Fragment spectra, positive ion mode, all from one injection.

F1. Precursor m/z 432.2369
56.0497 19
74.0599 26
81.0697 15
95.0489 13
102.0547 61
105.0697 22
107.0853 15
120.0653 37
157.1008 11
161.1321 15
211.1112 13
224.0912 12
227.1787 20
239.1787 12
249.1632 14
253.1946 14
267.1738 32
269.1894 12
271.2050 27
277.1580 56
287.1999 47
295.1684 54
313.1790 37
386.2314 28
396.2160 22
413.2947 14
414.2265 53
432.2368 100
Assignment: Ion formula C24H34NO6+; adduct and structure open. Confidence 0.98. Observed at 375 s.
Peak formulas, by exact mass: m/z 432.2368 C24H34NO6+ precursor; m/z 414.2265 C24H32NO5+ loss of H2O; m/z 396.2160 C24H30NO4+ loss of 2 H2O; m/z 386.2314 C23H32NO4+ loss of CH2O2; m/z 313.1790 C20H25O3+; m/z 295.1684 C20H23O2+; m/z 287.1999 C19H27O2+; m/z 271.2050 C19H27O+; m/z 269.1894 C19H25O+; m/z 267.1738 C19H23O+; m/z 253.1946 C19H25+; m/z 249.1632 C19H21+; m/z 239.1787 C18H23+; m/z 227.1787 C17H23+; m/z 224.0912 C11H14NO4+; m/z 211.1112 C15H15O+; m/z 161.1321 C12H17+; m/z 157.1008 C12H13+; m/z 120.0653 C4H10NO3+; m/z 107.0853 C8H11+; m/z 105.0697 C8H9+; m/z 102.0547 C4H8NO2+; m/z 95.0489 C6H7O+; m/z 81.0697 C6H9+; m/z 74.0599 C3H8NO+; m/z 56.0497 C3H6N+

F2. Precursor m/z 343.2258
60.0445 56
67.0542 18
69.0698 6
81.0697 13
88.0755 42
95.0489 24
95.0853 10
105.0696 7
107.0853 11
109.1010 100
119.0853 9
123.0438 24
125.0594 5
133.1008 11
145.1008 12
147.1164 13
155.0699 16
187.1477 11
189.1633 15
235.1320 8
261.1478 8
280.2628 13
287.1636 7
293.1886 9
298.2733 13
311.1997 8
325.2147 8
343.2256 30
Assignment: Ion formula C22H31O3+; adduct and structure open. Confidence 1.00. Observed at 375 s.
Peak formulas, by exact mass: m/z 343.2256 C22H31O3+ precursor; m/z 325.2147 C22H29O2+ loss of H2O; m/z 311.1997 C21H27O2+ loss of CH4O; m/z 293.1886 C21H25O+ loss of CH6O2; m/z 287.1636 C18H23O3+ loss of C4H8; m/z 261.1478 C16H21O3+ loss of C6H10; m/z 235.1320 C14H19O3+; m/z 189.1633 C14H21+; m/z 187.1477 C14H19+; m/z 155.0699 C8H11O3+; m/z 147.1164 C11H15+; m/z 145.1008 C11H13+; m/z 133.1008 C10H13+; m/z 125.0594 C7H9O2+; m/z 123.0438 C7H7O2+; m/z 119.0853 C9H11+; m/z 109.1010 C8H13+; m/z 107.0853 C8H11+; m/z 105.0696 C8H9+; m/z 95.0853 C7H11+; m/z 95.0489 C6H7O+; m/z 81.0697 C6H9+; m/z 69.0698 C5H9+; m/z 67.0542 C5H7+

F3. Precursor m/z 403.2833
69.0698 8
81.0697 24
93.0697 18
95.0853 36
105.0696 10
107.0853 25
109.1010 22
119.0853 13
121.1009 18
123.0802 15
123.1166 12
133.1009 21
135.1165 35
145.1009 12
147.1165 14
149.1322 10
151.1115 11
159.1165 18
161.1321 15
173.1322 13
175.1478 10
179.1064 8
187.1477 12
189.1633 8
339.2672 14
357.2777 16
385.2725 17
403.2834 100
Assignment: Level 3: related to the [M+H-H2O]+ ion of Asiatic Acid, CC1CCC2(C(=O)O)CCC3(C)C(=CCC4C5(C)CC(O)C(O)C(C)(CO)C5CCC43C)C2C1C, with -C5H8 (-68.0626 Da). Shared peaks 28, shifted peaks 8. That gives C25H39O4+. The scaffold is a hypothesis. Observed at 375 s.
Peak formulas, by exact mass: m/z 403.2834 C25H39O4+ precursor; m/z 385.2725 C25H37O3+ loss of H2O; m/z 357.2777 C24H37O2+ loss of CH2O2; m/z 339.2672 C24H35O+ loss of CH2O2 + H2O; m/z 189.1633 C14H21+; m/z 187.1477 C14H19+; m/z 179.1064 C11H15O2+; m/z 175.1478 C13H19+; m/z 173.1322 C13H17+; m/z 161.1321 C12H17+; m/z 159.1165 C12H15+; m/z 151.1115 C10H15O+; m/z 149.1322 C11H17+; m/z 147.1165 C11H15+; m/z 145.1009 C11H13+; m/z 135.1165 C10H15+; m/z 133.1009 C10H13+; m/z 123.1166 C9H15+; m/z 123.0802 C8H11O+; m/z 119.0853 C9H11+; m/z 109.1010 C8H13+; m/z 107.0853 C8H11+; m/z 105.0696 C8H9+; m/z 95.0853 C7H11+; m/z 93.0697 C7H9+; m/z 81.0697 C6H9+; m/z 69.0698 C5H9+

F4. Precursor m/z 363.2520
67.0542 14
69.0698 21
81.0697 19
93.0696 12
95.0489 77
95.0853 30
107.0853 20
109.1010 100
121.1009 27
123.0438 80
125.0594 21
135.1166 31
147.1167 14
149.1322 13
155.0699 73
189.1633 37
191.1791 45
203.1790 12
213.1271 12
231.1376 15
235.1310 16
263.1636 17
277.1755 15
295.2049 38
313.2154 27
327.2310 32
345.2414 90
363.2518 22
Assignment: Ion formula C22H35O4+; adduct and structure open. Likely class: Prenol lipids. Confidence 1.00. Observed at 375 s.
Peak formulas, by exact mass: m/z 363.2518 C22H35O4+ precursor; m/z 345.2414 C22H33O3+ loss of H2O; m/z 327.2310 C22H31O2+ loss of 2 H2O; m/z 313.2154 C21H29O2+ loss of CH6O2; m/z 295.2049 C21H27O+ loss of CH8O3; m/z 263.1636 C16H23O3+; m/z 231.1376 C15H19O2+; m/z 203.1790 C15H23+; m/z 191.1791 C14H23+; m/z 189.1633 C14H21+; m/z 155.0699 C8H11O3+; m/z 149.1322 C11H17+; m/z 147.1167 C11H15+; m/z 135.1166 C10H15+; m/z 125.0594 C7H9O2+; m/z 123.0438 C7H7O2+; m/z 109.1010 C8H13+; m/z 107.0853 C8H11+; m/z 95.0853 C7H11+; m/z 95.0489 C6H7O+; m/z 93.0696 C7H9+; m/z 81.0697 C6H9+; m/z 69.0698 C5H9+; m/z 67.0542 C5H7+

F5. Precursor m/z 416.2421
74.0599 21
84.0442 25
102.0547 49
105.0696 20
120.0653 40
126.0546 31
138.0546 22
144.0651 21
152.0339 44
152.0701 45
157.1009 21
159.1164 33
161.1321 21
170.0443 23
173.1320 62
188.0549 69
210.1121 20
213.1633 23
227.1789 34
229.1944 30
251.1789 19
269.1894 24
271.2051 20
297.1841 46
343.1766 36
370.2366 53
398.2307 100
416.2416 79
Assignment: C24H34NO5+; most likely C24H33NO5 as [M+H]+. No structure assigned. Confidence 0.85. Observed at 375 s.
Peak formulas, by exact mass: m/z 416.2416 C24H34NO5+ precursor; m/z 398.2307 C24H32NO4+ loss of H2O; m/z 370.2366 C23H32NO3+ loss of CH2O2; m/z 343.1766 C20H25NO4+•; m/z 297.1841 C20H25O2+; m/z 271.2051 C19H27O+; m/z 269.1894 C19H25O+; m/z 251.1789 C19H23+; m/z 229.1944 C17H25+; m/z 227.1789 C17H23+; m/z 213.1633 C16H21+; m/z 210.1121 C11H16NO3+; m/z 188.0549 C7H10NO5+; m/z 173.1320 C13H17+; m/z 170.0443 C7H8NO4+; m/z 161.1321 C12H17+; m/z 159.1164 C12H15+; m/z 157.1009 C12H13+; m/z 152.0701 C8H10NO2+; m/z 152.0339 C7H6NO3+; m/z 144.0651 C6H10NO3+; m/z 138.0546 C7H8NO2+; m/z 126.0546 C6H8NO2+; m/z 120.0653 C4H10NO3+; m/z 105.0696 C8H9+; m/z 102.0547 C4H8NO2+; m/z 84.0442 C4H6NO+; m/z 74.0599 C3H8NO+

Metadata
Organism: Alternaria
Instrument: Q Exactive
Extract: ethyl acetate
Time: 3 weeks
Material: fungal culture extract
Method: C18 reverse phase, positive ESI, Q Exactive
Dataset: Chemical and Genetic Fungal Diversity
Repository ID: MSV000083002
